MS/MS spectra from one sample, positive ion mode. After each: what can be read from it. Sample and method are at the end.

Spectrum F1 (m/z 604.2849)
very strong, over 60%: 374.1198 [C14H20N3O9+] / 243.1342 [C11H19N2O4+] / 245.0772 [C9H13N2O6+]
strong, 25 to 60%: 215.1029 [C9H15N2O4+] / 344.1460 [C14H22N3O7+] / 316.1507 [C13H22N3O6+] / 604.2838 [precursor] / 217.0823 [C8H13N2O5+] / 473.1875 [C19H29N4O10+]
medium, 5 to 25%: 261.1452 [C11H21N2O5+]
Interpretation: C25H42N5O12+; most likely C25H41N5O12 as [M+H]+. No structure assigned. Class: Carboxylic acids and derivatives. Eluted at 116 s.

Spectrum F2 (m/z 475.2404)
very strong, over 60%: 245.0773 [C9H13N2O6+] / 215.1031 [C9H15N2O4+] / 243.1343 [C11H19N2O4+]
strong, 25 to 60%: 316.1512 [C13H22N3O6+] / 344.1457 [C14H22N3O7+] / 201.1237 [C9H17N2O3+] / 376.1701 / 247.1293 [C10H19N2O5+] / 229.1188 [C10H17N2O4+] / 217.0824 [C8H13N2O5+]
Interpretation: C20H35N4O9+; most likely C20H34N4O9 as [M+H]+. No structure assigned. Eluted at 117 s.

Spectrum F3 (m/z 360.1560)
very strong, over 60%: 158.0967 [C11H12N+]
medium, 5 to 25%: 343.1294 [C18H19N2O5+] / 185.0559 [C7H9N2O4+] / 185.1075 [C12H13N2+] / 215.1393 / 196.0759 [C13H10NO+] / 118.0864 [C5H12NO2+] / 197.1286 [C10H17N2O2+] / 360.1559 [precursor] / 203.0664 [C7H11N2O5+]
Interpretation: C18H22N3O5+; most likely C18H21N3O5 as [M+H]+. No structure assigned. Eluted at 120 s.
Chance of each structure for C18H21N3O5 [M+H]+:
CC1NC(C(=O)NC(CCC(=O)O)C(=O)O)Cc2c1[nH]c1ccccc21 (in silico), p=14%
not listed, p=86%

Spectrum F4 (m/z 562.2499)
very strong, over 60%: 263.1393 [C14H19N2O3+]
strong, 25 to 60%: 442.2089
medium, 5 to 25%: 526.2296 [C26H32N5O7+] / 152.0820 [C7H10N3O+] / 277.1299 [C13H17N4O3+] / 478.2089 / 264.1429 / 443.2122 / 236.1032 [C11H14N3O3+] / 235.1193 [C11H15N4O2+]
Interpretation: C26H36N5O9+; most likely C26H35N5O9 as [M+H]+. No structure assigned. Class: Carboxylic acids and derivatives. Eluted at 121 s.

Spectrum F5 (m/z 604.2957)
very strong, over 60%: 245.1135 [C10H17N2O5+]
strong, 25 to 60%: 197.1286 [C10H17N2O2+]
medium, 5 to 25%: 136.0759 [C8H10NO+] / 169.1337 [C9H17N2O+] / 604.2994 [precursor] / 408.1768 [C19H26N3O7+] / 360.1920 [C19H26N3O4+] / 261.1237 [C14H17N2O3+] / 233.1289 [C13H17N2O2+] / 243.1342 [C11H19N2O4+]
Interpretation: C29H42N5O9+; most likely C29H41N5O9 as [M+H]+. No structure assigned. Eluted at 122 s.
Chance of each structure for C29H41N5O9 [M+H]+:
CC(C)C(N)C(=O)N1CCCC1C(=O)NC(Cc1ccc(O)cc1)C(=O)N1CCCC1C(=O)NC(CCC(=O)O)C(=O)O (in silico), p=22%
not listed, p=78%

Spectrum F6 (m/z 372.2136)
very strong, over 60%: 197.1650 [C11H21N2O+]
strong, 25 to 60%: 169.1702 [C10H21N2+] / 225.1601 [C12H21N2O2+]
medium, 5 to 25%: 116.0707 [C5H10NO2+] / 259.1292 [C11H19N2O5+] / 100.1122 [C6H14N+] / 148.0605 [C5H10NO4+] / 197.1287 [C10H17N2O2+] / 126.0551 [C6H8NO2+] / 227.1032 [C10H15N2O4+]
Interpretation: C17H30N3O6+; most likely C17H29N3O6 as [M+H]+. No structure assigned. Eluted at 122 s.

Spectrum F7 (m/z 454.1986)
very strong, over 60%: 217.1339 [C13H17N2O+]
strong, 25 to 60%: 245.1288 [C14H17N2O2+] / 136.0759 [C8H10NO+] / 357.1449 [C19H21N2O5+] / 273.1237 [C15H17N2O3+] / 148.0758 [C9H10NO+] / 454.1983 [precursor] / 205.0974 [C11H13N2O2+]
medium, 5 to 25%: 292.1295 [C14H18N3O4+] / 316.1296 [C16H18N3O4+]
Interpretation: C24H28N3O6+; most likely C24H27N3O6 as [M+H]+. No structure assigned. Class: Carboxylic acids and derivatives. Eluted at 123 s.

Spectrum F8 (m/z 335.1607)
very strong, over 60%: 142.0864 [C7H12NO2+] / 335.1605 [precursor]
strong, 25 to 60%: 152.0708 [C8H10NO2+] / 317.1500 [C17H21N2O4+] / 238.1077 [C12H16NO4+]
medium, 5 to 25%: 263.1394 [C14H19N2O3+] / 305.1499 [C16H21N2O4+] / 112.0758 [C6H10NO+] / 141.1023 [C7H13N2O+] / 229.1550
Interpretation: C17H23N2O5+; most likely C17H22N2O5 as [M+H]+. No structure assigned. Class: Carboxylic acids and derivatives. Eluted at 126 s.

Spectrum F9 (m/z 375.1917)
very strong, over 60%: 315.1706 [C18H23N2O3+]
strong, 25 to 60%: 312.1598 [C19H22NO3+] / 375.1919 [precursor] / 339.1708 [C20H23N2O3+] / 297.1601 [C18H21N2O2+]
medium, 5 to 25%: 252.1386 [C17H18NO+] / 316.1741 / 357.1813 [C20H25N2O4+] / 285.1600 [C17H21N2O2+] / 210.0916 [C14H12NO+]
Interpretation: C20H27N2O5+; most likely C20H26N2O5 as [M+H]+. No structure assigned. Eluted at 127 s.

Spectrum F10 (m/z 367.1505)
very strong, over 60%: 156.0657 [C7H10NO3+]
strong, 25 to 60%: 174.0764 [C7H12NO4+] / 184.0607 [C8H10NO4+]
medium, 5 to 25%: 120.0810 / 166.0865 [C9H12NO2+] / 321.1445 [C16H21N2O5+] / 142.0502 [C6H8NO3+] / 158.1178 [C8H16NO2+] / 157.0691
weak, up to 5%: 128.0707 [C6H10NO2+]
Interpretation: C17H23N2O7+; most likely C17H22N2O7 as [M+H]+. No structure assigned. Class: Carboxylic acids and derivatives. Eluted at 128 s.
Chance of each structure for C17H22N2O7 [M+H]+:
CC(NC(CCC(=O)O)C(=O)O)C(=O)NC(Cc1ccccc1)C(=O)O (in silico), p=9%
CC(NC(CCC(=O)O)C(=O)NC(Cc1ccccc1)C(=O)O)C(=O)O (in silico), p=6%
not listed, p=85%

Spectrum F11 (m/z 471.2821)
very strong, over 60%: 211.1443 [C11H19N2O2+] / 358.1977 [C16H28N3O6+] / 183.1494 [C10H19N2O+]
strong, 25 to 60%: 471.2820 [precursor]
medium, 5 to 25%: 261.1449 [C11H21N2O5+] / 359.2011 / 324.2286 [C17H30N3O3+] / 212.1480 / 148.0606 [C5H10NO4+]
weak, up to 5%: 229.1550 [C11H21N2O3+]
Interpretation: C22H39N4O7+; most likely C22H38N4O7 as [M+H]+. No structure assigned. Class: Polypeptides. Eluted at 129 s.

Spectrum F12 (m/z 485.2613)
very strong, over 60%: 243.1343 [C11H19N2O4+] / 197.1287 [C10H17N2O2+]
strong, 25 to 60%: 132.1021 [C6H14NO2+]
medium, 5 to 25%: 225.1237 [C11H17N2O3+] / 244.1380
weak, up to 5%: 198.1321 / 141.0659 / 129.0659
Interpretation: Ion formula C22H37N4O8+; adduct and structure open. Eluted at 129 s.

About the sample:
Source: Rhodococcus sp. OK302
Instrument: Q Exactive
Run details: extract: methanol-water (1:1); material: culture supernatant; strain: Rhodococcus sp. OK302; medium: R2A; method: C18 reverse phase, positive mode, Q Exactive
Title: Populus trees 153 microbial isolates
